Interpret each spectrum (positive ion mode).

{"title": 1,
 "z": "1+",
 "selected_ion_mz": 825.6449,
 "peak_list": [[80.9499, 5], [86.0973, 6, "C5H12N+"], [90.9766, 4], [125.0018, 4], [146.9850, 5, "C4H4O4P+"], [184.0732, 100], [186.0808, 5], [200.9496, 7], [226.9550, 4], [264.2681, 4], [289.2511, 4], [352.9200, 4], [642.5839, 18, "C42H76NO3+ loss of C3H15NNaO4P"], [643.5861, 9], [644.5775, 3], [666.8226, 3], [757.5591, 4], [765.5922, 4, "C42H83N2NaO6P+ loss of C3H8O"], [766.5638, 13], [767.5713, 12, "C41H81N2NaO7P+ loss of C4H10"], [768.5996, 4], [825.6498, 9, "precursor"]]}
Composition C45H91N2NaO7P+; not identified further. Estimated probability 0.92. Observed at 394 s.

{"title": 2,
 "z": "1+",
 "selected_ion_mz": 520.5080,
 "peak_list": [[90.9745, 7], [184.8916, 17], [195.0643, 9], [203.1246, 9], [224.8903, 7], [225.8835, 7], [244.8444, 7], [248.0931, 9], [252.2622, 8], [257.2777, 9], [264.2680, 100, "C18H34N+"], [265.2699, 34], [269.0029, 11], [282.2780, 17, "C18H36NO+"], [297.2949, 10], [316.9793, 11], [317.2023, 7], [317.9022, 9], [424.2613, 10], [434.7224, 13], [517.3603, 23], [518.3633, 8]]}
Cer 18:1;O2/16:0, C34H67NO3, [M+H-H2O]+; ceramide by its class-specific fragments. Observed at 407 s.

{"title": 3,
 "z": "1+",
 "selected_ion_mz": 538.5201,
 "peak_list": [[200.9530, 14], [252.2692, 21, "C17H34N+"], [256.2643, 6, "C16H34NO+"], [264.2696, 100, "C18H34N+"], [265.2731, 23], [266.2768, 3], [282.2810, 17]]}
Cer 18:1;O2/16:0, C34H67NO3, [M+H]+; ceramide by its class-specific fragments. Observed at 408 s.

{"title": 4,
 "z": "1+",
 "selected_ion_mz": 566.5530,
 "peak_list": [[83.0835, 5], [90.9773, 14], [132.9899, 5], [140.0710, 5, "C7H10NO2+"], [158.9633, 26], [184.8719, 6], [226.9510, 93], [247.2414, 7, "C18H31+"], [264.2694, 100, "C18H34N+"], [265.2698, 31], [266.2788, 8], [282.2770, 39], [284.3002, 11], [284.8145, 5], [292.2976, 10], [346.7856, 7], [362.9262, 14], [530.5401, 6], [548.5366, 6], [564.0953, 6], [564.3494, 6], [564.4982, 9]]}
Level 3: Cer 18:1;O2/18:0 | C36H71NO3 | [M+H]+. Observed at 408 s.

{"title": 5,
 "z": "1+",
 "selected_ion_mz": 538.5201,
 "peak_list": [[200.9521, 10], [252.2689, 18, "C17H34N+"], [253.2720, 4], [264.2682, 100, "C18H34N+"], [265.2720, 19], [282.2792, 17, "C18H36NO+"]]}
ceramide; Cer 18:1;O2/16:0; C34H67NO3; [M+H]+. Double-bond positions are not determined. Observed at 410 s.

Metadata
Sample origin: Prevotella oralis
Acquired on: maXis
Run details: time: 72 h anaerobic incubation; extract: methanol; material: bacterial culture; strain: Prevotella oralis HGA0225; medium: fecal culture medium with bile salts; method: polar C18 reverse phase, positive ESI, maXis Q-ToF
Title: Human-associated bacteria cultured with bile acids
